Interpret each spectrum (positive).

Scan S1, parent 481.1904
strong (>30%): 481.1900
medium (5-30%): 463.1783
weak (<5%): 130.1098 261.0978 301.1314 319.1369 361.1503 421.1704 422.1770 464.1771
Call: Ion C18H34NaO13+, likely [M+Na]+ of C18H34O13; structure open. RT 0.4 min.

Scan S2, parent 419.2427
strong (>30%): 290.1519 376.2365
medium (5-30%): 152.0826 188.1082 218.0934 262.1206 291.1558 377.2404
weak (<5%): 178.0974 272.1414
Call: Unknown. RT 2.9 min.

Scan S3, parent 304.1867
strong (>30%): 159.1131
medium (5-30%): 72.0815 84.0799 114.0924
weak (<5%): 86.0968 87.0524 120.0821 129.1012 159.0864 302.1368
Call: Ion C13H26N3O5+, likely [M+H]+ of C13H25N3O5; structure open. RT 0.8 min.
Candidates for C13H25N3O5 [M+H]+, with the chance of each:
- Ser-Val-Val, CC(C)C(NC(=O)C(NC(=O)C(N)CO)C(C)C)C(=O)O, p=38%
- not listed, p=62%

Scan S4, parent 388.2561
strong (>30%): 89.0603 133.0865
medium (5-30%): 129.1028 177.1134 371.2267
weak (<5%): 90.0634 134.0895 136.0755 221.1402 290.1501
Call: C16H34O9, seen as [M+NH4]+; assigned to Octaethylene glycol, OCCOCCOCCOCCOCCOCCOCCOCCO. Likely class: Organooxygen compounds. RT 2.8 min.
Candidates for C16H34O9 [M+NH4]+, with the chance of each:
- Octaethylene glycol, OCCOCCOCCOCCOCCOCCOCCOCCO, p=92%
- not listed, p=8%

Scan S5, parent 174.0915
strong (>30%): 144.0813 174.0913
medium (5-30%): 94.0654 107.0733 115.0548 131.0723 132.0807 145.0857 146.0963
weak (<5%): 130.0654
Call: Composition C11H12NO+; not identified further. RT 0.6 min.
Candidates, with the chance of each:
- C[n+]1cccc(Cc2ccco2)c1 as [M]+ (in silico), p=6%
- 5-(furan-2-ylmethyl)-2-methylpyridine, Cc1ccc(Cc2ccco2)cn1 as [M+H]+, p=4%
- not listed, p=90%

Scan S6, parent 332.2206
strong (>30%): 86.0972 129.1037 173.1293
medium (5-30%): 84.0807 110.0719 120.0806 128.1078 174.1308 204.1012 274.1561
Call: Ion C15H30N3O5+, likely [M+H]+ of C15H29N3O5; structure open. Likely class: Carboxylic acids and derivatives. RT 2.9 min.
Candidates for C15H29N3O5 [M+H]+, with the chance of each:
- Ser-Leu-Leu, CC(C)CC(NC(=O)C(CC(C)C)NC(=O)C(N)CO)C(=O)O, p=8%
- Ser-Leu-Ile, CCC(C)C(NC(=O)C(CC(C)C)NC(=O)C(N)CO)C(=O)O, p=5%
- Ser-Ile-Ile, CCC(C)C(NC(=O)C(NC(=O)C(N)CO)C(C)CC)C(=O)O, p=5%
- Ser-Ile-Leu, CCC(C)C(NC(=O)C(N)CO)C(=O)NC(CC(C)C)C(=O)O, p=4%
- not listed, p=78%

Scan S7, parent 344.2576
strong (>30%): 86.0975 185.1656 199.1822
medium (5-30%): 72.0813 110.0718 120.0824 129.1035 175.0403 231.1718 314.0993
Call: Ion C17H34N3O4+, likely [M+H]+ of C17H33N3O4; structure open. RT 3.2 min.

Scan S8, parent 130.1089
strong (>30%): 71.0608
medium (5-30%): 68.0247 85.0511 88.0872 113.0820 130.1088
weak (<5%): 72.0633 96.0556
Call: Ion C4H12N5+, likely [M+H]+ of C4H11N5; structure open. Likely class: Organonitrogen compounds. RT 0.3 min.

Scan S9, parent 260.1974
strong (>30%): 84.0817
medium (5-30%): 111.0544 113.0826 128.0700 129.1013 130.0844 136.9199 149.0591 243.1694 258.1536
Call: Ion C12H26N3O3+, likely [M+H]+ of C12H25N3O3; structure open. Likely class: Carboxylic acids and derivatives. RT 0.4 min.
Candidates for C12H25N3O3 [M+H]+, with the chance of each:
- H-Lys-Leu-OH, CC(C)CC(NC(=O)C(N)CCCCN)C(=O)O, p=13%
- not listed, p=87%

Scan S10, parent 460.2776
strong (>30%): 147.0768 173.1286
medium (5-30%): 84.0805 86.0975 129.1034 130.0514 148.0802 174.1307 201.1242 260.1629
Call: Ion C20H38N5O7+, likely [M+H]+ of C20H37N5O7; structure open. RT 2.7 min.

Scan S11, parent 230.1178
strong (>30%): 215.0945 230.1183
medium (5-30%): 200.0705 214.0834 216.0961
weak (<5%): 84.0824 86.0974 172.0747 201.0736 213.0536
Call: Ion C14H16NO2+, likely [M+H]+ of C14H15NO2; structure open. RT 0.7 min.

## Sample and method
Sample origin: Homo sapiens
MS platform: maXis
Preparation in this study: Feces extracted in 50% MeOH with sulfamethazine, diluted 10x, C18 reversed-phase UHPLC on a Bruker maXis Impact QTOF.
Extract: 50% methanol
Method: C18 RP-UHPLC, Bruker maXis Impact
Clinical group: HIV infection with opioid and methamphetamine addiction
Treatment: with buffer
Material: feces
Study: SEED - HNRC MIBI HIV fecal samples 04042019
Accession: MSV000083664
